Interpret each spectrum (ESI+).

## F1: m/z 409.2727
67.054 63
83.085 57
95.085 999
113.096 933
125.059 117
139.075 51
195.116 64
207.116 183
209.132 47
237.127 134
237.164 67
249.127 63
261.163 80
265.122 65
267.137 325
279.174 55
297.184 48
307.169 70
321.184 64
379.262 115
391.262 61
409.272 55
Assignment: Composition C27H37O3+; not identified further. Estimated probability 0.98. Retention time: 252 s.
Fragment ions: 67.054 C5H7+ | 83.085 C6H11+ | 95.085 C7H11+ | 113.096 C7H13O+ | 125.059 C7H9O2+ | 139.075 C8H11O2+ | 195.116 C15H15+ | 207.116 C16H15+ | 209.132 C16H17+ | 237.127 C17H17O+ | 237.164 C18H21+ | 249.127 C18H17O+ | 261.163 C20H21+ | 265.122 C18H17O2+ | 267.137 C18H19O2+ | 279.174 C20H23O+ | 297.184 C20H25O2+ | 307.169 C21H23O2+ | 321.184 C22H25O2+ | 379.262 C26H35O2+ | 391.262 C27H35O2+ | 409.272 precursor

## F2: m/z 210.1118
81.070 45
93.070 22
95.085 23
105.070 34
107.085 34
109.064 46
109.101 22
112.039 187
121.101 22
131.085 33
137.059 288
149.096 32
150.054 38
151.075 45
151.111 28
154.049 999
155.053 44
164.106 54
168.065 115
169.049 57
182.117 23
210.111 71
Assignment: Ion C11H16NO3+, likely [M+H]+ of C11H15NO3; structure open. Estimated probability 0.89. Retention time: 256 s.
Fragment ions: 81.070 C6H9+ | 109.064 C7H9O+ | 112.039 C5H6NO2+ | 137.059 C8H9O2+ | 151.075 C9H11O2+ | 154.049 C7H8NO3+ | 164.106 C10H14NO+ | 168.065 C8H10NO3+ | 210.111 precursor

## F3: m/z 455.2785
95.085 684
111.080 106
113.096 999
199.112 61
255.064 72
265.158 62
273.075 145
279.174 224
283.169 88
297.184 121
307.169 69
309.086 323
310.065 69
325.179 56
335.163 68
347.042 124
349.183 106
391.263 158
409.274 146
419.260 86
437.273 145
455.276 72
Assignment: Composition C28H39O5+; not identified further. Estimated probability 0.93. Retention time: 253 s.
Fragment ions: 95.085 C7H11+ | 111.080 C7H11O+ | 113.096 C7H13O+ | 199.112 C14H15O+ | 255.064 C15H11O4+ | 265.158 C19H21O+ | 273.075 C15H13O5+ | 279.174 C20H23O+ | 283.169 C19H23O2+ | 297.184 C20H25O2+ | 307.169 C21H23O2+ | 325.179 C21H25O3+ | 391.263 C27H35O2+ | 409.274 C27H37O3+ | 455.276 precursor

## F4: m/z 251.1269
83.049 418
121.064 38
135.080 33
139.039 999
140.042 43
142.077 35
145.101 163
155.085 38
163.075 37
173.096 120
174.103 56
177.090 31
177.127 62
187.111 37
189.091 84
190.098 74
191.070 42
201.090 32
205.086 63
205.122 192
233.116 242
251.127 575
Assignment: Ion C14H19O4+, likely [M+H]+ of C14H18O4; structure open. Class: Pyrans. Estimated probability 0.96. Retention time: 256 s.
Fragment ions: 83.049 C5H7O+ | 139.039 C7H7O3+ | 145.101 C11H13+ | 173.096 C12H13O+ | 177.127 C12H17O+ | 189.091 C12H13O2+ | 191.070 C11H11O3+ | 205.086 C12H13O3+ | 205.122 C13H17O2+ | 233.116 C14H17O3+ | 251.127 precursor

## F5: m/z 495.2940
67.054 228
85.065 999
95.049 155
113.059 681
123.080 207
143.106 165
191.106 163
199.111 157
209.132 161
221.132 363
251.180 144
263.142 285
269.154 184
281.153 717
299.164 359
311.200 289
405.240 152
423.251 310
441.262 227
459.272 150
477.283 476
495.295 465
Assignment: Ion C27H43O8+, likely [M+H]+ of C27H42O8; structure open. Estimated probability 0.93. Retention time: 256 s.
Fragment ions: 67.054 C5H7+ | 85.065 C5H9O+ | 95.049 C6H7O+ | 113.059 C6H9O2+ | 123.080 C8H11O+ | 143.106 C8H15O2+ | 191.106 C12H15O2+ | 199.111 C14H15O+ | 209.132 C16H17+ | 221.132 C17H17+ | 263.142 C19H19O+ | 269.154 C18H21O2+ | 405.240 C27H33O3+ | 423.251 C27H35O4+ | 441.262 C27H37O5+ | 459.272 C27H39O6+ | 477.283 C27H41O7+ | 495.295 precursor

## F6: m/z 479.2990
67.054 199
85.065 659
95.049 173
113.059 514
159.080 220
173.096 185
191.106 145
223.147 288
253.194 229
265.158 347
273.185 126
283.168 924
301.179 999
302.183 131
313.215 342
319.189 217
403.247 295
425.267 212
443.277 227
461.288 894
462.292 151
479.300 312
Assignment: Ion C27H43O7+, likely [M+H]+ of C27H42O7; structure open. Class: Steroids and steroid derivatives. Estimated probability 0.95. Retention time: 256 s.
Fragment ions: 67.054 C5H7+ | 85.065 C5H9O+ | 95.049 C6H7O+ | 113.059 C6H9O2+ | 159.080 C11H11O+ | 173.096 C12H13O+ | 191.106 C12H15O2+ | 223.147 C17H19+ | 253.194 C19H25+ | 273.185 C18H25O2+ | 301.179 C19H25O3+ | 313.215 C21H29O2+ | 319.189 C19H27O4+ | 403.247 C24H35O5+ | 425.267 C27H37O4+ | 443.277 C27H39O5+ | 461.288 C27H41O6+ | 479.300 precursor

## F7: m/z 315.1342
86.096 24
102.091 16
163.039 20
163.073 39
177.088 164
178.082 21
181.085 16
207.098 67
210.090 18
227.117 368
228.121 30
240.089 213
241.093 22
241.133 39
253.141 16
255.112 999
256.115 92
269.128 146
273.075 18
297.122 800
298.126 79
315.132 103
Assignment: Ion C17H19N2O4+, likely [M+H]+ of C17H18N2O4; structure open. Estimated probability 0.96. Retention time: 254 s.
Fragment ions: 227.117 C14H15N2O+ | 240.089 C14H12N2O2+• | 255.112 C15H15N2O2+ | 269.128 C16H17N2O2+ | 297.122 C17H17N2O3+ | 315.132 precursor

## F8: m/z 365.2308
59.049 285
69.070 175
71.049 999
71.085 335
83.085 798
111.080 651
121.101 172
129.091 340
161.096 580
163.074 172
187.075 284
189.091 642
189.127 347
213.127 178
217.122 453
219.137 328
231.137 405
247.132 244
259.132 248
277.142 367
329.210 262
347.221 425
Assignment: Composition C21H33O5+; not identified further. Estimated probability 0.91. Retention time: 255 s.
Fragment ions: 59.049 C3H7O+ | 69.070 C5H9+ | 71.049 C4H7O+ | 71.085 C5H11+ | 83.085 C6H11+ | 111.080 C7H11O+ | 121.101 C9H13+ | 129.091 C7H13O2+ | 161.096 C11H13O+ | 187.075 C12H11O2+ | 189.091 C12H13O2+ | 189.127 C13H17O+ | 217.122 C14H17O2+ | 219.137 C14H19O2+ | 231.137 C15H19O2+ | 247.132 C15H19O3+ | 277.142 C16H21O4+ | 329.210 C21H29O3+ | 347.221 C21H31O4+

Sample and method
Species: Alternaria
Mass spectrometer: Q Exactive
Preparation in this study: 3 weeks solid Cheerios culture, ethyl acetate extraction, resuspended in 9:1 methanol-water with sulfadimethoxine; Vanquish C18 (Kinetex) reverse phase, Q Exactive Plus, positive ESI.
Extract: ethyl acetate
Material: fungal culture extract
Method: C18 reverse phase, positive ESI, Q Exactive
Time: 3 weeks
Study: Chemical and Genetic Fungal Diversity
Keywords: LCMS, ALTERNARIA
MassIVE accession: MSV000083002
